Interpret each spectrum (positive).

Scan(title="F1", z="1+", precursor=538.1297, data=[(521.1432, 5), (520.1843, 5), (520.1165, 100, "C21H17F3N7O6+"), (502.1043, 11, "C21H16F2N6O7+•"), (492.1274, 6), (475.0959, 15, "C20H14F3N6O5+"), (474.9004, 8), (467.3074, 28), (409.7580, 5), (409.0844, 21), (367.1233, 6, "C15H19N4O7+"), (353.3142, 9), (352.0638, 52), (343.3296, 10), (341.1478, 40, "C17H19N5O3+•"), (341.0353, 8), (317.7842, 6), (317.7015, 6), (262.8626, 10), (261.1767, 6), (256.0952, 6), (223.0201, 13), (207.9746, 4), (192.2287, 5), (192.2067, 12), (192.1779, 7), (192.1624, 12), (192.1456, 14), (192.1210, 15), (192.0876, 5, "C8H10N5O+"), (192.0657, 7), (192.0450, 14, "C10H7FNO2+"), (173.1022, 6, "C6H13N4O2+"), (172.8848, 4), (157.0101, 5)])
Interpretation: Formula only (level 4): ion C21H19F3N7O7+; adduct uncertain. Elutes at 1.4 min.

Scan(title="F2", z="1+", precursor=181.0498, data=[(163.0868, 11), (163.0428, 4), (153.1021, 24), (153.0547, 46, "C8H9O3+"), (149.0233, 100, "C8H5O3+"), (125.0709, 47), (125.0599, 6, "C7H9O2+"), (124.0505, 3), (106.0368, 5), (105.0331, 3), (92.1141, 3), (92.1013, 2), (92.0925, 3), (92.0882, 3), (92.0775, 5), (92.0521, 2), (70.0645, 3), (53.9767, 3), (53.9667, 2), (53.9646, 3), (53.9552, 3), (53.9532, 4), (53.9433, 4), (53.9345, 2), (53.9321, 3), (53.9303, 4), (53.9267, 3), (53.9226, 4), (53.9209, 2), (53.9153, 5), (53.9110, 7), (53.9081, 3), (53.9028, 5), (53.8994, 4), (53.8967, 4), (53.8941, 3)])
Interpretation: C9H9O4+; most likely C9H8O4 as [M+H]+. No structure assigned. Elutes at 2.0 min.

Scan(title="F3", z="1+", precursor=126.0914, data=[(98.0598, 3), (95.0636, 3), (92.1225, 3), (92.1155, 4), (92.0997, 4), (92.0882, 6), (92.0808, 3), (92.0745, 4), (92.0716, 5), (92.0659, 3), (92.0603, 3), (84.9596, 10), (84.0807, 100, "C5H10N+"), (84.0442, 6, "C4H6NO+"), (70.9214, 3), (53.9661, 3), (53.9549, 2), (53.9528, 2), (53.9507, 3), (53.9432, 5), (53.9395, 2), (53.9317, 7), (53.9275, 3), (53.9249, 4), (53.9202, 9), (53.9161, 3), (53.9136, 5), (53.9088, 9), (53.9022, 5), (53.8996, 4), (53.8967, 7), (53.8923, 9), (51.9246, 2)])
Interpretation: Ion formula C7H12NO+; adduct and structure open. Elutes at 2.2 min.

Scan(title="F4", z="1+", precursor=533.2401, data=[(516.2115, 51, "C21H34N5O8S+"), (515.2263, 20, "C21H35N6O7S+"), (498.2024, 16), (488.2143, 11), (481.2220, 17), (474.8977, 7), (467.2740, 21), (463.7517, 5), (447.1538, 7, "C17H27N4O8S+"), (436.1861, 22, "C16H30N5O7S+"), (412.2167, 21, "C18H30N5O6+"), (402.1443, 29), (394.2107, 7, "C15H32N5O5S+"), (384.1340, 17), (348.9064, 6), (343.3834, 5), (343.3007, 12), (341.7927, 5), (341.1419, 30), (341.0152, 6), (317.7906, 6), (317.7320, 8), (317.6972, 5), (288.1014, 100), (281.1244, 20, "C12H17N4O4+"), (272.2616, 5), (262.8421, 9), (239.7941, 5), (213.8890, 6), (192.2005, 15), (192.1100, 9), (192.0868, 6), (192.0501, 6, "C6H10NO6+"), (192.0349, 11), (191.0485, 5), (143.1732, 8)])
Interpretation: C21H37N6O8S+; most likely C21H36N6O8S as [M+H]+. No structure assigned. Class: Polypeptides. Elutes at 2.4 min.

Scan(title="F5", z="1+", precursor=303.0950, data=[(297.9809, 2), (286.0687, 100, "C13H13NNaO5+"), (285.0814, 3), (283.8673, 2), (270.0961, 2), (262.8553, 6), (258.0751, 12), (234.2828, 2), (208.9700, 3), (198.0849, 5), (193.9239, 3), (192.2481, 4), (192.2313, 3), (192.2109, 8), (192.1971, 4), (192.1764, 5), (192.1592, 5), (192.1314, 5), (192.0998, 5), (173.1261, 4), (170.9823, 3), (157.0292, 3), (152.0326, 5), (143.0803, 3), (139.0293, 3), (94.9936, 4), (92.1288, 4), (92.1212, 3), (92.1175, 3), (92.1086, 7), (92.1012, 5), (92.0925, 7), (92.0853, 6), (92.0791, 3), (92.0520, 3), (70.9209, 3)])
Interpretation: C13H16N2NaO5+; most likely C13H16N2O5 as [M+Na]+. No structure assigned. Class: Carboxylic acids and derivatives. This ion alone may not settle the call. Elutes at 3.6 min.

Scan(title="F6", z="1+", precursor=196.0605, data=[(192.2302, 3), (192.2128, 2), (192.1984, 2), (192.1433, 4), (192.0956, 3), (192.0622, 5), (192.0406, 4), (191.9643, 3), (178.0498, 19, "C9H8NO3+"), (121.0282, 100, "C7H5O2+"), (92.1250, 2), (92.1171, 5), (92.1072, 4), (92.0820, 2), (92.0754, 4), (92.0658, 7), (92.0577, 3), (92.0509, 3), (92.0321, 2), (70.9214, 2), (53.9416, 2), (53.9365, 3), (53.9307, 3), (53.9251, 5), (53.9206, 3), (53.9188, 4), (53.9135, 5), (53.9071, 5), (53.9044, 2), (53.9022, 6), (53.8984, 4), (53.8956, 4)])
Interpretation: C9H10NO4+; most likely C9H9NO4 as [M+H]+. No structure assigned. Elutes at 4.0 min.
Ranked candidates for C9H9NO4 [M+H]+: m-Hydroxyhippuric acid, O=C(O)CNC(=O)c1cccc(O)c1, p=0.10; 4-Hydroxyhippuric acid, O=C(O)CNC(=O)c1ccc(O)cc1, p=0.06; salamidacetic acid, NC(=O)c1ccccc1OCC(=O)O, p=0.03; none of these, p=0.81

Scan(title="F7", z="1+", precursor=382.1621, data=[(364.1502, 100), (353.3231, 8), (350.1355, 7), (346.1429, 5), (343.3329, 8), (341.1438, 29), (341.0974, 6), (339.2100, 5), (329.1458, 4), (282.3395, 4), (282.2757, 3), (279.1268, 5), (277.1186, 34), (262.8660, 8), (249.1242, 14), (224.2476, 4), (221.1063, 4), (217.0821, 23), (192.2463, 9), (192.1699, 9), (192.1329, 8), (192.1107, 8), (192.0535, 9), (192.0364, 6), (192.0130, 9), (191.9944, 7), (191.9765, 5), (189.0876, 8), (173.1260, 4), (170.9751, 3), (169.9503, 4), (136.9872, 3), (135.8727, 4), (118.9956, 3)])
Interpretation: Unassigned. Elutes at 4.4 min.

Scan(title="F8", z="1+", precursor=311.0695, data=[(294.0440, 14), (293.0591, 100, "C13H13N2O4S+"), (269.0591, 57, "C11H13N2O4S+"), (265.0648, 5), (262.8545, 5), (251.0487, 8, "C11H11N2O3S+"), (234.0228, 5), (223.0540, 5, "C10H11N2O2S+"), (222.0221, 4, "C10H8NO3S+"), (206.0271, 14, "C10H8NO2S+"), (192.2446, 3), (192.2242, 3), (192.2034, 3), (192.1846, 4), (192.1313, 7), (192.0925, 3), (192.0712, 4), (182.0271, 4), (180.0113, 6, "C8H6NO2S+"), (170.9749, 2), (162.0219, 67, "C5H8NO3S+"), (148.0392, 3), (139.0343, 2), (130.0496, 9, "C5H8NO3+"), (92.1287, 2), (92.1121, 3), (92.1024, 4), (92.1005, 4), (92.0940, 7), (92.0827, 3), (92.0711, 5, "C3H10NO2+"), (92.0617, 2), (92.0471, 2)])
Interpretation: C13H15N2O5S+; most likely C13H14N2O5S as [M+H]+. No structure assigned. Class: Carboxylic acids and derivatives. Elutes at 4.4 min.

Scan(title="F9", z="1+", precursor=246.1700, data=[(192.2485, 6), (192.2291, 6), (192.1971, 8), (192.1657, 10), (192.1479, 10), (192.1346, 7), (192.1165, 12), (192.0928, 8), (187.0962, 100, "C9H15O4+"), (173.1145, 6), (171.0636, 6), (152.9473, 4), (145.0848, 5, "C7H13O3+"), (94.9882, 7), (92.1260, 6), (92.1189, 9), (92.1101, 10), (92.0998, 12), (92.0944, 9), (92.0829, 14), (92.0737, 12), (92.0587, 7), (85.0282, 60, "C4H5O2+"), (70.9215, 6)])
Interpretation: Ion formula C12H24NO4+; adduct and structure open. Elutes at 4.6 min.

Scan(title="F10", z="1+", precursor=162.0550, data=[(162.0548, 4, "C9H8NO2+ (precursor)"), (157.0280, 2), (144.0443, 10, "C9H6NO+"), (134.0598, 6, "C8H8NO+"), (118.0649, 100, "C8H8N+"), (105.0331, 12, "C7H5O+"), (103.0389, 3), (92.1302, 3), (92.1164, 5), (92.1097, 4), (92.0941, 4), (92.0837, 5), (92.0776, 3), (92.0582, 2), (53.9587, 3), (53.9471, 3), (53.9440, 3), (53.9357, 4), (53.9330, 4), (53.9300, 3), (53.9273, 3), (53.9242, 4), (53.9215, 5), (53.9163, 6), (53.9128, 5), (53.9103, 4), (53.9045, 7), (53.9015, 4), (53.8930, 10)])
Interpretation: C9H8NO2+; most likely C9H7NO2 as [M+H]+. No structure assigned. Elutes at 5.4 min.

Scan(title="F11", z="1+", precursor=297.1446, data=[(279.1346, 36), (262.8633, 6), (255.1340, 100, "C12H19N2O4+"), (237.1235, 81, "C12H17N2O3+"), (219.1129, 5, "C12H15N2O2+"), (218.1205, 2), (209.1285, 36, "C11H17N2O2+"), (195.1129, 9, "C10H15N2O2+"), (192.2378, 4), (192.2077, 3), (192.1876, 2), (192.1709, 4), (192.1395, 7), (192.1009, 12, "C11H14NO2+"), (192.0576, 4), (192.0378, 2), (181.0726, 2), (178.0867, 3), (173.1160, 3), (167.1181, 4, "C9H15N2O+"), (150.0916, 20, "C9H12NO+"), (143.0740, 3), (109.8950, 2), (92.1303, 6), (92.1167, 5), (92.1124, 6), (92.1049, 7), (92.0882, 3), (92.0747, 4), (92.0638, 6), (92.0555, 4), (92.0483, 3), (92.0419, 4), (70.9213, 4)])
Interpretation: C14H21N2O5+; most likely C14H20N2O5 as [M+H]+. No structure assigned. Class: Carboxylic acids and derivatives. Elutes at 5.4 min.

Scan(title="F12", z="1+", precursor=361.1396, data=[(343.3230, 3), (343.1287, 83, "C18H19N2O5+"), (341.1779, 7), (341.1387, 5), (341.0329, 2), (333.1447, 100, "C17H21N2O5+"), (325.1184, 15, "C18H17N2O4+"), (315.1343, 46, "C17H19N2O4+"), (301.1184, 13, "C16H17N2O4+"), (297.1235, 13, "C17H17N2O3+"), (283.1082, 25), (273.1238, 18), (262.8574, 3), (255.1125, 13, "C15H15N2O2+"), (192.2036, 3), (192.1643, 3), (192.1480, 3), (192.1309, 2), (178.0863, 24, "C10H12NO2+"), (92.1241, 3), (92.1091, 4), (92.0883, 4)])
Interpretation: C18H21N2O6+; most likely C18H20N2O6 as [M+H]+. No structure assigned. Elutes at 5.6 min.

Scan(title="F13", z="1+", precursor=397.2067, data=[(379.1962, 100, "C17H31O9+"), (361.1856, 38, "C17H29O8+"), (348.9237, 2), (343.3214, 4), (341.2528, 3), (341.2007, 2), (341.1541, 9), (341.0315, 3), (262.8546, 4), (251.0762, 21, "C9H15O8+"), (221.1749, 65, "C11H25O4+"), (203.1642, 69, "C11H23O3+"), (192.2024, 3), (192.1814, 3), (192.1599, 4), (192.1478, 2), (192.0838, 4), (192.0416, 2), (192.0186, 3), (173.1428, 3), (111.1167, 6, "C8H15+")])
Interpretation: C17H33O10+; most likely C17H32O10 as [M+H]+. No structure assigned. Elutes at 5.6 min.

Scan(title="F14", z="1+", precursor=143.1066, data=[(126.0906, 7), (125.0960, 25, "C8H13O+"), (125.0594, 9), (109.1011, 26), (97.1009, 100, "C7H13+"), (92.1299, 7), (92.1234, 6), (92.1061, 8), (92.0960, 6), (92.0905, 5), (92.0838, 6), (92.0776, 14), (92.0720, 5), (92.0529, 9), (92.0451, 8), (92.0393, 7), (92.0277, 5), (92.0214, 5), (76.9989, 4), (70.9213, 6), (69.0695, 6, "C5H9+"), (55.0538, 10, "C4H7+"), (53.9409, 6), (53.9378, 7), (53.9292, 6), (53.9263, 5), (53.9231, 5), (53.9178, 7), (53.9146, 10), (53.9088, 5), (53.9061, 9), (53.9032, 12), (53.9000, 6), (53.8974, 5), (53.8953, 6), (53.8915, 16)])
Interpretation: Ion formula C8H15O2+; adduct and structure open. Elutes at 5.7 min.
Ranked candidates for C8H14O2 [M+H]+: CCCC1CCCC(=O)O1, p=0.09; none of these, p=0.91

Scan(title="F15", z="1+", precursor=559.2750, data=[(541.2644, 19, "C27H41O11+"), (523.2535, 54, "C27H39O10+"), (505.2426, 27, "C27H37O9+"), (487.2317, 8, "C27H35O8+"), (467.3022, 5), (463.2324, 7, "C25H35O8+"), (445.2217, 2), (383.2436, 4), (365.2324, 54, "C21H33O5+"), (347.2216, 100, "C21H31O4+"), (341.1554, 6), (329.2111, 47, "C21H29O3+"), (311.2005, 7), (287.2001, 3), (269.1903, 3), (192.1525, 2)])
Interpretation: Ion formula C27H43O12+; adduct and structure open. Class: Steroids and steroid derivatives. Elutes at 5.8 min.

Scan(title="F16", z="1+", precursor=249.1124, data=[(239.7894, 4), (231.1362, 2), (231.1019, 14, "C14H15O3+"), (221.1172, 12, "C13H17O3+"), (207.1015, 100, "C12H15O3+"), (205.1220, 2), (203.1067, 13, "C13H15O2+"), (193.0495, 17, "C10H9O4+"), (192.2022, 4), (192.1598, 4), (192.1188, 2), (192.0827, 4), (192.0423, 2), (192.0277, 3), (191.9651, 4), (189.0913, 3), (165.0544, 2), (143.1800, 5), (92.1264, 3), (92.1091, 2), (92.0981, 4), (92.0802, 5), (92.0745, 3), (92.0543, 4), (92.0438, 4), (70.9214, 2)])
Interpretation: Ion formula C14H17O4+; adduct and structure open. Elutes at 6.2 min.

Scan(title="F17", z="1+", precursor=330.1734, data=[(313.1471, 100, "C16H25O4S+"), (295.1363, 12, "C16H23O3S+"), (285.1158, 14, "C14H21O4S+"), (277.1260, 3), (267.1052, 16, "C14H19O3S+"), (253.1434, 4, "C14H21O4+"), (249.0944, 3), (235.1329, 19, "C14H19O3+"), (217.1224, 12, "C14H17O2+")])
Interpretation: Best ion formula, uncertain: C16H28NO4S+. Elutes at 6.7 min.

Scan(title="F18", z="1+", precursor=347.2218, data=[(343.3177, 11), (341.2415, 10), (341.1978, 9), (341.1437, 29), (329.2112, 100, "C21H29O3+"), (317.7815, 9), (317.6857, 7), (311.2002, 46, "C21H27O2+"), (299.2020, 11), (293.1892, 14, "C21H25O+"), (287.2005, 10, "C19H27O2+"), (283.2051, 12, "C20H27O+"), (279.3117, 6), (275.1797, 7, "C21H23+"), (271.2058, 17, "C19H27O+"), (269.1905, 12), (265.1966, 8), (262.8522, 11), (253.1963, 9), (243.1734, 15, "C17H23O+"), (192.2412, 11), (192.2253, 7), (192.1886, 8), (192.1701, 9), (192.1596, 13), (192.1412, 11), (173.1133, 10), (149.1324, 17, "C11H17+"), (143.0702, 7, "C7H11O3+"), (94.9866, 11), (92.1229, 19), (92.1139, 15), (92.1081, 13), (92.0972, 7), (92.0879, 9), (92.0821, 9)])
Interpretation: Ion formula C21H31O4+; adduct and structure open. Elutes at 6.8 min.
Ranked candidates for C21H30O4 [M+H]+: Corticosterone, CC12CCC(=O)C=C1CCC1C2C(O)CC2(C)C(C(=O)CO)CCC12, p=0.10; 6beta,11alpha-Dihydroxyprogesterone, CC(=O)C1CCC2C3CC(O)C4=CC(=O)CCC4(C)C3C(O)CC12C, p=0.07; 2beta,21-Dihydroxypregn-4-ene-3,20-dione, CC12CC(O)C(=O)C=C1CCC1C2CCC2(C)C(C(=O)CO)CCC12, p=0.06; CC(=O)C1(O)CCC2C3CC=C4CC(O)CCC4(C)C3C(=O)CC21C, p=0.05; none of these, p=0.72

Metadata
Sample origin: Homo sapiens
Acquired on: LTQ Orbitrap
Run details: method: positive ionization, DDA, LTQ Orbitrap; treatment: blueberry (Vaccinium corymbosum) supplement; material: urine; time: 30 min
Dataset: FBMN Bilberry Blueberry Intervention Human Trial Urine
